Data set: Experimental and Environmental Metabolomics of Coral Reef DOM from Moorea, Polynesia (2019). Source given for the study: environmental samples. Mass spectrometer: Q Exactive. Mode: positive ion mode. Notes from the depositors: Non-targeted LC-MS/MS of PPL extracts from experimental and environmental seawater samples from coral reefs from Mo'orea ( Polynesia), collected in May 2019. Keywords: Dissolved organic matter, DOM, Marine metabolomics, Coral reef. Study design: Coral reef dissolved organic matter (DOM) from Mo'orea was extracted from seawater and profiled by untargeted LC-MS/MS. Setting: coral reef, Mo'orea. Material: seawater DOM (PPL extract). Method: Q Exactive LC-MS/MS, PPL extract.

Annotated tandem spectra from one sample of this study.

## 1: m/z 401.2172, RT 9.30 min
strong (>30%): 101.060 [C5H9O2+] 111.044 [C6H7O2+] 129.055 [C6H9O3+] 147.065 [C6H11O4+] 183.102 [C10H15O3+] 201.112 [C10H17O4+]
medium (5-30%): 83.049 [C5H7O+] 255.159 [C14H23O4+] 401.216 [precursor]
weak (<5%): 329.161
Interpretation: The ion is C20H33O8+. Estimated probability 1.00.

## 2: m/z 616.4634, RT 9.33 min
strong (>30%): 117.091 [C6H13O2+] 175.133 [C9H19O3+]
medium (5-30%): 99.081 [C6H11O+] 115.075 [C6H11O2+] 233.175 [C12H25O4+]
weak (<5%): 97.065 101.096 [C6H13O+] 291.217 [C15H31O5+]
Interpretation: PPG (10), CC(O)COC(C)COC(C)COC(C)COC(C)COC(C)COC(C)COC(C)COC(C)COC(C)CO or a close isomer (C30H62O11, [M+NH4]+). Likely class: Organooxygen compounds. Estimated probability 0.95.
Candidates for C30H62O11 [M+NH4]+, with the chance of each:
- 48% PPG (10), CC(O)COC(C)COC(C)COC(C)COC(C)COC(C)COC(C)COC(C)COC(C)COC(C)CO
- 10% CC(O)COC(C)COC(C)COC(C)COC(C)COCC(C)OCC(C)OCC(C)OCC(C)OCC(C)O
- 42% not listed

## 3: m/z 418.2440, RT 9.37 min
strong (>30%): 111.044 [C6H7O2+] 129.055 [C6H9O3+] 201.112 [C10H17O4+]
medium (5-30%): 101.060 [C5H9O2+] 147.065 [C6H11O4+] 183.102 [C10H15O3+] 255.159 [C14H23O4+] 329.160 [C16H25O7+] 401.217 [C20H33O8+]
weak (<5%): 83.049 [C5H7O+] 311.149
Interpretation: The ion is C20H36NO8+. Estimated probability 1.00.

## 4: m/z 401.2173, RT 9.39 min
strong (>30%): 101.060 [C5H9O2+] 111.044 [C6H7O2+] 129.055 [C6H9O3+] 147.065 [C6H11O4+] 183.102 [C10H15O3+] 201.112 [C10H17O4+]
medium (5-30%): 83.049 [C5H7O+] 255.159 [C14H23O4+] 401.216 [precursor]
weak (<5%): 329.160 [C16H25O7+]
Interpretation: The ion is C20H33O8+. Estimated probability 1.00.

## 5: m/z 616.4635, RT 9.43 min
strong (>30%): 117.091 [C6H13O2+] 175.133 [C9H19O3+]
medium (5-30%): 99.080 [C6H11O+] 101.096 [C6H13O+] 115.076 [C6H11O2+] 233.175 [C12H25O4+] 291.217 [C15H31O5+]
weak (<5%): 87.044 89.060 97.065 309.225
Interpretation: PPG (10), CC(O)COC(C)COC(C)COC(C)COC(C)COC(C)COC(C)COC(C)COC(C)COC(C)CO or a close isomer (C30H62O11, [M+NH4]+). Estimated probability 0.94.
Candidates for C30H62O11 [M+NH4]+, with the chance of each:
- 48% PPG (10), CC(O)COC(C)COC(C)COC(C)COC(C)COC(C)COC(C)COC(C)COC(C)COC(C)CO
- 10% CC(O)COC(C)COC(C)COC(C)COC(C)COCC(C)OCC(C)OCC(C)OCC(C)OCC(C)O
- 42% not listed

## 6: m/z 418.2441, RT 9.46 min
strong (>30%): 111.044 [C6H7O2+] 129.055 [C6H9O3+] 201.112 [C10H17O4+]
medium (5-30%): 101.060 [C5H9O2+] 147.065 [C6H11O4+] 183.102 [C10H15O3+] 255.159 [C14H23O4+] 329.160 [C16H25O7+] 401.217 [C20H33O8+]
weak (<5%): 83.049 [C5H7O+] 311.149
Interpretation: The ion is C20H36NO8+. Estimated probability 1.00.

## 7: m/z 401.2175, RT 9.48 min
strong (>30%): 101.060 [C5H9O2+] 111.044 [C6H7O2+] 129.055 [C6H9O3+] 147.065 [C6H11O4+] 183.102 [C10H15O3+] 201.112 [C10H17O4+]
medium (5-30%): 83.049 [C5H7O+] 255.159 [C14H23O4+]
weak (<5%): 329.160 401.217 [precursor]
Interpretation: The ion is C20H33O8+. Estimated probability 1.00.

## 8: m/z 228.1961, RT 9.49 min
strong (>30%): 81.070 [C6H9+] 83.086 [C6H11+] 95.086 [C7H11+] 97.101 [C7H13+] 109.101 [C8H13+] 175.148 [C13H19+] 193.159 [C13H21O+]
medium (5-30%): 93.070 [C7H9+] 111.081 [C7H11O+] 119.086 [C9H11+] 133.101 [C10H13+] 147.117 [C11H15+] 151.148 [C11H19+] 228.196 [precursor]
Interpretation: The ion is C13H26NO2+. Likely class: Fatty Acyls. Estimated probability 1.00.

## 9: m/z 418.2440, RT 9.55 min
strong (>30%): 111.044 [C6H7O2+] 129.055 [C6H9O3+] 201.112 [C10H17O4+]
medium (5-30%): 101.060 [C5H9O2+] 147.065 [C6H11O4+] 183.102 [C10H15O3+] 255.159 [C14H23O4+] 329.160 [C16H25O7+] 401.217 [C20H33O8+]
weak (<5%): 83.049 [C5H7O+] 311.149
Interpretation: The ion is C20H36NO8+. Estimated probability 1.00.

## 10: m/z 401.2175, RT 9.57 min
strong (>30%): 101.060 [C5H9O2+] 111.044 [C6H7O2+] 129.055 [C6H9O3+] 147.065 [C6H11O4+] 183.102 [C10H15O3+] 201.112 [C10H17O4+]
medium (5-30%): 83.049 [C5H7O+] 255.159 [C14H23O4+]
weak (<5%): 171.014 329.160 401.216 [precursor]
Interpretation: The ion is C20H33O8+. Likely class: Carboxylic acids and derivatives. Estimated probability 1.00.

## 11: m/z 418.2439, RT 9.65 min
strong (>30%): 111.044 [C6H7O2+] 129.055 [C6H9O3+] 201.112 [C10H17O4+]
medium (5-30%): 83.049 [C5H7O+] 101.060 [C5H9O2+] 147.065 [C6H11O4+] 183.102 [C10H15O3+] 255.159 [C14H23O4+] 329.160 [C16H25O7+] 401.217 [C20H33O8+]
weak (<5%): 311.149 331.131
Interpretation: The ion is C20H36NO8+. Estimated probability 1.00.

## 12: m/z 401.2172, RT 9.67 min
strong (>30%): 101.060 [C5H9O2+] 111.044 [C6H7O2+] 129.055 [C6H9O3+] 147.065 [C6H11O4+] 201.112 [C10H17O4+]
medium (5-30%): 83.049 [C5H7O+] 171.014 [C3H7O8+] 183.102 [C10H15O3+] 255.160 [C14H23O4+]
weak (<5%): 329.160 401.217 [precursor]
Interpretation: The ion is C20H33O8+. Estimated probability 1.00.

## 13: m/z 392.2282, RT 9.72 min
strong (>30%): 215.128 [C11H19O4+]
medium (5-30%): 111.044 [C6H7O2+] 115.075 [C6H11O2+] 129.055 [C6H9O3+] 143.070 [C7H11O3+] 149.024 [C8H5O3+] 161.081 [C7H13O4+]
weak (<5%): 83.049 150.027
Interpretation: Likely formula C18H30O8 ([M+NH4]+, ion C18H34NO8+). Estimated probability 0.99.
Candidates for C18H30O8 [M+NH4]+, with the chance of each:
- 27% COC(=O)CCCCC(=O)OCCCCOC(=O)CCCCC(=O)OC
- 73% not listed

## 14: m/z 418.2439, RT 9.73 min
strong (>30%): 111.044 [C6H7O2+] 129.055 [C6H9O3+] 201.112 [C10H17O4+]
medium (5-30%): 101.060 [C5H9O2+] 147.065 [C6H11O4+] 183.102 [C10H15O3+] 255.159 [C14H23O4+] 329.160 [C16H25O7+] 401.217 [C20H33O8+]
weak (<5%): 83.049 [C5H7O+] 311.149
Interpretation: The ion is C20H36NO8+. Estimated probability 1.00.

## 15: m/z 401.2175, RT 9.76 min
strong (>30%): 101.060 [C5H9O2+] 111.044 [C6H7O2+] 129.055 [C6H9O3+] 147.065 [C6H11O4+] 183.102 [C10H15O3+] 201.112 [C10H17O4+]
medium (5-30%): 83.049 [C5H7O+] 171.014 [C3H7O8+] 255.159 [C14H23O4+]
weak (<5%): 329.159 [C16H25O7+] 401.217 [precursor]
Interpretation: The ion is C20H33O8+. Likely class: Carboxylic acids and derivatives. Estimated probability 1.00.

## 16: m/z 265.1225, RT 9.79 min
strong (>30%): 222.104 237.128 [C17H17O+]
medium (5-30%): 208.088 265.123 [precursor]
Interpretation: The ion is C18H17O2+. Estimated probability 0.99.

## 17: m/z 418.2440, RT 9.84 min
strong (>30%): 111.044 [C6H7O2+] 129.055 [C6H9O3+] 201.112 [C10H17O4+]
medium (5-30%): 101.060 [C5H9O2+] 147.065 [C6H11O4+] 183.102 [C10H15O3+] 255.159 [C14H23O4+] 329.160 [C16H25O7+] 401.217 [C20H33O8+]
weak (<5%): 83.049 [C5H7O+] 311.149
Interpretation: The ion is C20H36NO8+. Estimated probability 1.00.

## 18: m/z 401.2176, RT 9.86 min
strong (>30%): 101.060 [C5H9O2+] 111.044 [C6H7O2+] 129.055 [C6H9O3+] 147.065 [C6H11O4+] 183.102 [C10H15O3+] 201.112 [C10H17O4+]
medium (5-30%): 83.049 [C5H7O+] 255.159 [C14H23O4+]
weak (<5%): 171.014 329.160 401.217 [precursor]
Interpretation: The ion is C20H33O8+. Estimated probability 1.00.

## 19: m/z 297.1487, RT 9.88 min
strong (>30%): 105.034 [C7H5O+] 223.075 [C15H11O2+] 237.091 [C16H13O2+] 241.086 [C15H13O3+] 297.149 [precursor]
medium (5-30%): 80.948 81.070 [C6H9+] 95.086 [C7H11+] 119.086 [C9H11+] 175.076 [C11H11O2+] 199.076 [C13H11O2+] 209.061 [C14H9O2+] 256.264 279.137 [C19H19O2+]
Interpretation: The ion is C19H21O3+. Estimated probability 1.00.

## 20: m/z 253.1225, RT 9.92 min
strong (>30%): 175.076 [C11H11O2+] 235.112 [C17H15O+] 253.123 [precursor]
medium (5-30%): 105.034 [C7H5O+] 207.081 [C15H11O+]
weak (<5%): 178.078 220.088
Interpretation: The ion is C17H17O2+. Estimated probability 1.00.

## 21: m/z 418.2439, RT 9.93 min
strong (>30%): 111.044 [C6H7O2+] 129.055 [C6H9O3+] 201.112 [C10H17O4+]
medium (5-30%): 83.049 [C5H7O+] 101.060 [C5H9O2+] 147.065 [C6H11O4+] 183.102 [C10H15O3+] 255.159 [C14H23O4+] 329.160 [C16H25O7+] 401.217 [C20H33O8+]
weak (<5%): 311.150
Interpretation: The ion is C20H36NO8+. Estimated probability 1.00.

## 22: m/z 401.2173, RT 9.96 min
strong (>30%): 101.060 [C5H9O2+] 111.044 [C6H7O2+] 129.055 [C6H9O3+] 147.065 [C6H11O4+] 183.102 [C10H15O3+] 201.112 [C10H17O4+]
medium (5-30%): 83.049 [C5H7O+] 255.159 [C14H23O4+]
weak (<5%): 329.161
Interpretation: The ion is C20H33O8+. Estimated probability 1.00.

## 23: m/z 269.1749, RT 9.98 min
strong (>30%): 195.138 [C12H19O2+]
medium (5-30%): 93.070 [C7H9+] 95.086 [C7H11+] 105.034 [C7H5O+] 109.101 [C8H13+] 135.081 [C9H11O+] 137.096 [C9H13O+] 139.075 [C8H11O2+] 149.133 [C11H17+] 151.148 [C11H19+] 167.143 [C11H19O+] 191.143 [C13H19O+] 251.201 269.172 [precursor]
Interpretation: Likely formula C15H24O4 ([M+H]+, ion C15H25O4+). Estimated probability 0.90.

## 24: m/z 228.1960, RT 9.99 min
strong (>30%): 81.070 [C6H9+] 83.086 [C6H11+] 95.086 [C7H11+] 109.101 [C8H13+] 175.148 [C13H19+] 193.159 [C13H21O+]
medium (5-30%): 93.070 [C7H9+] 97.101 [C7H13+] 111.080 [C7H11O+] 119.086 [C9H11+] 133.101 [C10H13+] 147.117 [C11H15+] 151.148 [C11H19+] 228.196 [precursor]
Interpretation: The ion is C13H26NO2+. Estimated probability 1.00.

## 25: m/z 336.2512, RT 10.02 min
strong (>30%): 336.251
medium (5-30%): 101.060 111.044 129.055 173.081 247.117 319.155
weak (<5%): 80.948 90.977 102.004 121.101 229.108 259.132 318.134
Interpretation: Unknown.

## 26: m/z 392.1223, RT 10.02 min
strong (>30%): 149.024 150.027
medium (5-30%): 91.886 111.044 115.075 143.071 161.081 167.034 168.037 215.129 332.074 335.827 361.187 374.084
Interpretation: Unknown.

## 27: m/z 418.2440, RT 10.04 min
strong (>30%): 111.044 [C6H7O2+] 129.055 [C6H9O3+] 201.112 [C10H17O4+]
medium (5-30%): 101.060 [C5H9O2+] 147.065 [C6H11O4+] 183.102 [C10H15O3+] 255.159 [C14H23O4+] 329.160 [C16H25O7+] 401.217 [C20H33O8+]
weak (<5%): 83.049 [C5H7O+] 311.149
Interpretation: The ion is C20H36NO8+. Estimated probability 1.00.

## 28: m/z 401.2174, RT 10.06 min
strong (>30%): 101.060 [C5H9O2+] 111.044 [C6H7O2+] 129.055 [C6H9O3+] 147.065 [C6H11O4+] 183.102 [C10H15O3+] 201.112 [C10H17O4+]
medium (5-30%): 83.049 [C5H7O+] 255.159 [C14H23O4+]
weak (<5%): 329.160 [C16H25O7+] 401.217 [precursor]
Interpretation: The ion is C20H33O8+. Estimated probability 1.00.

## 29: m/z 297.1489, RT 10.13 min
strong (>30%): 222.104 237.092 [C16H13O2+] 251.143 [C18H19O+] 279.138 [C19H19O2+]
medium (5-30%): 209.060 [C14H9O2+] 237.127 [C17H17O+] 265.122 [C18H17O2+] 297.148 [precursor]
weak (<5%): 80.948 95.086 223.112
Interpretation: The ion is C19H21O3+. Estimated probability 1.00.

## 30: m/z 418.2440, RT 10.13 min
strong (>30%): 111.044 [C6H7O2+] 129.055 [C6H9O3+] 201.112 [C10H17O4+]
medium (5-30%): 83.049 [C5H7O+] 101.060 [C5H9O2+] 147.065 [C6H11O4+] 183.102 [C10H15O3+] 255.159 [C14H23O4+] 329.160 [C16H25O7+] 401.217 [C20H33O8+]
weak (<5%): 311.149
Interpretation: The ion is C20H36NO8+. Estimated probability 1.00.
